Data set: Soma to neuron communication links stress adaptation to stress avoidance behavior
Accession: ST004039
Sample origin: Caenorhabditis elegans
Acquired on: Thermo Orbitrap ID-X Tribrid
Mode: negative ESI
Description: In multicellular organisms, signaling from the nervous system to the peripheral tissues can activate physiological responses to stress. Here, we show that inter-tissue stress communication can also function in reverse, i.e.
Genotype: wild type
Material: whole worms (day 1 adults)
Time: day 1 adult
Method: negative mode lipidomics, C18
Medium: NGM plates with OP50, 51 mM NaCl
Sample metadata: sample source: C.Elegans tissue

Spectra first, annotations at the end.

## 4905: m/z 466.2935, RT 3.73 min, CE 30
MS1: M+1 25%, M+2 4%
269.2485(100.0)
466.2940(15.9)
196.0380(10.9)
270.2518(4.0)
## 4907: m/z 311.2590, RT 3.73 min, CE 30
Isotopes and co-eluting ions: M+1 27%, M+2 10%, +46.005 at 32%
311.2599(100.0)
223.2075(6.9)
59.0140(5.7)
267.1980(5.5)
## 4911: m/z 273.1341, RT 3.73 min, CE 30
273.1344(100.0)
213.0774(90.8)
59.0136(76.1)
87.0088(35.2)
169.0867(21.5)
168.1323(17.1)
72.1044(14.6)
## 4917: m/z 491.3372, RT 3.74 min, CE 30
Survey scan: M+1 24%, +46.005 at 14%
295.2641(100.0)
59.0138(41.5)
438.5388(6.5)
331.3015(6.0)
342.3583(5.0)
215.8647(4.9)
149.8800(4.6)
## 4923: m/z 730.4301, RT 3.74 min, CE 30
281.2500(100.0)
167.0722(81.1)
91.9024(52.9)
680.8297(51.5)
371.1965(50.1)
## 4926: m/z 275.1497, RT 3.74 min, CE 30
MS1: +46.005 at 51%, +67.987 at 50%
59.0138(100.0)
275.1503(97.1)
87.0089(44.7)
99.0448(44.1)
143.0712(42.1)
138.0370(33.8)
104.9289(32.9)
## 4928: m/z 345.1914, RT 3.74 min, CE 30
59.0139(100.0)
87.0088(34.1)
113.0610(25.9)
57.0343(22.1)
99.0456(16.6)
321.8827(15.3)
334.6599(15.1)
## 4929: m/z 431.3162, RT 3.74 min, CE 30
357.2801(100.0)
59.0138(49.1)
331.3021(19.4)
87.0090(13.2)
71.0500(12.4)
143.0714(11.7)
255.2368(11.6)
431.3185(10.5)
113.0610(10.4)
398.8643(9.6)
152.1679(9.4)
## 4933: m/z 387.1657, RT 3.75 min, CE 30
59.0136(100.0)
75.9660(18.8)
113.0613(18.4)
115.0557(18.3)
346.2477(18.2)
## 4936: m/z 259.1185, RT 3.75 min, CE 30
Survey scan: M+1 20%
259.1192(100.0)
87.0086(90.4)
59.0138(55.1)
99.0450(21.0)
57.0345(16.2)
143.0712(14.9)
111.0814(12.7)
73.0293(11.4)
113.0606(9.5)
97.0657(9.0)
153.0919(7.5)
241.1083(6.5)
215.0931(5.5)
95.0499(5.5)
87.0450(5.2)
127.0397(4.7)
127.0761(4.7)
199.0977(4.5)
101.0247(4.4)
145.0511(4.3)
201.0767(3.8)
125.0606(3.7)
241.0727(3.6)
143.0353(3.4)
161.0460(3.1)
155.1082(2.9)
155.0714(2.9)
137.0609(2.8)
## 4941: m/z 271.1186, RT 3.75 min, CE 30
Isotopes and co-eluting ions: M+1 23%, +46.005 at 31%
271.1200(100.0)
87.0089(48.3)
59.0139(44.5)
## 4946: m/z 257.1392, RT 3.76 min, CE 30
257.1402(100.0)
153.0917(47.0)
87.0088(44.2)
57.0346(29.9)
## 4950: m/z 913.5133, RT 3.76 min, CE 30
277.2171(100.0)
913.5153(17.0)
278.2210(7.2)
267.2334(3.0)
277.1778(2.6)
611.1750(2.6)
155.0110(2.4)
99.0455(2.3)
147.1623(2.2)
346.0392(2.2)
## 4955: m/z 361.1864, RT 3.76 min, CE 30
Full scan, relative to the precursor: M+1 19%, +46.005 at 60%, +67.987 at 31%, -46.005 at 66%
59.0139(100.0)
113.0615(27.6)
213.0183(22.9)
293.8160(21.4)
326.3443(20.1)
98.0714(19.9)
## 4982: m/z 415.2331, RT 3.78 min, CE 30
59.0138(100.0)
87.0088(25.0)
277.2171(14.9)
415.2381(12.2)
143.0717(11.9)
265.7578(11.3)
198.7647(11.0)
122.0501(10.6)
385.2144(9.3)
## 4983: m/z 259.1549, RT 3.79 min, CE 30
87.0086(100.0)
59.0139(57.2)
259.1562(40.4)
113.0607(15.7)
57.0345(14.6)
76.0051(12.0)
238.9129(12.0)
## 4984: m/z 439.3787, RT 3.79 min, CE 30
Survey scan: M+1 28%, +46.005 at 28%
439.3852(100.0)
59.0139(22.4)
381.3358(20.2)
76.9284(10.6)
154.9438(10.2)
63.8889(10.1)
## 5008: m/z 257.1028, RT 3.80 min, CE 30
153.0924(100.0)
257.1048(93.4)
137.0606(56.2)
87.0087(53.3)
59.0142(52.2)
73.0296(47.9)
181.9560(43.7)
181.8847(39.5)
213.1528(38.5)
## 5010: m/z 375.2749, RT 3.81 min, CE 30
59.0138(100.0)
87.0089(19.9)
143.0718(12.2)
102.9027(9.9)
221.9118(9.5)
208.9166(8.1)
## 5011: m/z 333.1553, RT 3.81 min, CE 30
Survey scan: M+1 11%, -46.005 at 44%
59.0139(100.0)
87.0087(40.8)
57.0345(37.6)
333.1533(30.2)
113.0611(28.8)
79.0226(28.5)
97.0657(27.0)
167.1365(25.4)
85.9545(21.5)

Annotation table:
4905 (466.2935): Level 3: LPE 17:0 | C22H46NO7P | [M-H]-. Branching and the place of the chain on the backbone are not determined.
Peaks:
196.0380 C5H11NO5P-
269.2485 C17H33O2-
466.2940 C22H45NO7P- (precursor)
4907 (311.2590): Composition C19H35O3-; not identified further.
Peaks:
59.0140 C2H3O2-
223.2075 C15H27O- (loss of C4H8O2)
311.2599 C19H35O3- (precursor)
4911 (273.1341): Composition C13H21O6-; not identified further.
Peaks:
59.0136 C2H3O2-
87.0088 C3H3O3-
169.0867 C9H13O3-
213.0774 C10H13O5- (loss of C3H8O)
273.1344 C13H21O6- (precursor)
4917 (491.3372): Best ion formula, uncertain: C29H47O6-. This ion alone may not settle the call.
Peaks:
59.0138 C2H3O2-
295.2641 C19H35O2-
331.3015 C23H39O-
4923 (730.4301): Unassigned.
4926 (275.1497): Composition C13H23O6-; not identified further.
Peaks:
59.0138 C2H3O2-
87.0089 C3H3O3-
99.0448 C5H7O2-
143.0712 C7H11O3-
275.1503 C13H23O6- (precursor)
4928 (345.1914): Composition C17H29O7-; not identified further.
Peaks:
57.0343 C3H5O-
59.0139 C2H3O2-
87.0088 C3H3O3-
99.0456 C5H7O2-
113.0610 C6H9O2-
4929 (431.3162): Composition C27H43O4-; not identified further.
Peaks:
59.0138 C2H3O2-
71.0500 C4H7O-
87.0090 C3H3O3-
113.0610 C6H9O2-
143.0714 C7H11O3-
357.2801 C24H37O2- (loss of C3H6O2)
431.3185 C27H43O4- (precursor)
4933 (387.1657): Composition C18H27O9-; not identified further.
Peaks:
59.0136 C2H3O2-
113.0613 C6H9O2-
115.0557 C9H7-
4936 (259.1185): Composition C12H19O6-; not identified further.
Peaks:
57.0345 C3H5O-
59.0138 C2H3O2-
73.0293 C3H5O2-
87.0086 C3H3O3-
87.0450 C4H7O2-
95.0499 C6H7O-
97.0657 C6H9O-
99.0450 C5H7O2-
101.0247 C4H5O3-
111.0814 C7H11O-
113.0606 C6H9O2-
125.0606 C7H9O2-
127.0397 C6H7O3-
127.0761 C7H11O2-
143.0712 C7H11O3-
145.0511 C6H9O4-
153.0919 C9H13O2-
199.0977 C10H15O4- (loss of C2H4O2)
201.0767 C9H13O5- (loss of C3H6O)
215.0931 C10H15O5- (loss of C2H4O)
241.1083 C12H17O5- (loss of H2O)
259.1192 C12H19O6- (precursor)
4941 (271.1186): Composition C13H19O6-; not identified further.
Peaks:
59.0139 C2H3O2-
87.0089 C3H3O3-
271.1200 C13H19O6- (precursor)
4946 (257.1392): Composition C13H21O5-; not identified further.
Peaks:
57.0346 C3H5O-
87.0088 C3H3O3-
153.0917 C9H13O2-
257.1402 C13H21O5- (precursor)
Structure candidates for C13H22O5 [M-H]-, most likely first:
propyl 6-(2-methyl-1,3-dioxolan-2-yl)-3-oxohexanoate, CCCOC(=O)CC(=O)CCCC1(C)OCCO1 0.09
3-oxo-4,4-di(propan-2-yloxy)hept-6-enoic acid, C=CCC(OC(C)C)(OC(C)C)C(=O)CC(=O)O 0.05
none of these 0.86
4950 (913.5133): No annotation.
4955 (361.1864): Composition C17H29O8-; not identified further.
Peaks:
59.0139 C2H3O2-
113.0615 C6H9O2-
4982 (415.2331): Composition C21H35O8-; not identified further.
Peaks:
59.0138 C2H3O2-
87.0088 C3H3O3-
143.0717 C7H11O3-
277.2171 C18H29O2-
415.2381 C21H35O8- (precursor)
4983 (259.1549): Composition C13H23O5-; not identified further.
Peaks:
57.0345 C3H5O-
59.0139 C2H3O2-
87.0086 C3H3O3-
113.0607 C6H9O2-
259.1562 C13H23O5- (precursor)
4984 (439.3787): Not annotated.
5008 (257.1028): Composition C12H17O6-; not identified further.
Peaks:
59.0142 C2H3O2-
73.0296 C3H5O2-
87.0087 C3H3O3-
137.0606 C8H9O2-
153.0924 C9H13O2-
257.1048 C12H17O6- (precursor)
5010 (375.2749): Composition C20H39O6-; not identified further.
Peaks:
59.0138 C2H3O2-
87.0089 C3H3O3-
143.0718 C7H11O3-
5011 (333.1553): Composition C15H25O8-; not identified further.
Peaks:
57.0345 C3H5O-
59.0139 C2H3O2-
87.0087 C3H3O3-
97.0657 C6H9O-
113.0611 C6H9O2-
333.1533 C15H25O8- (precursor)
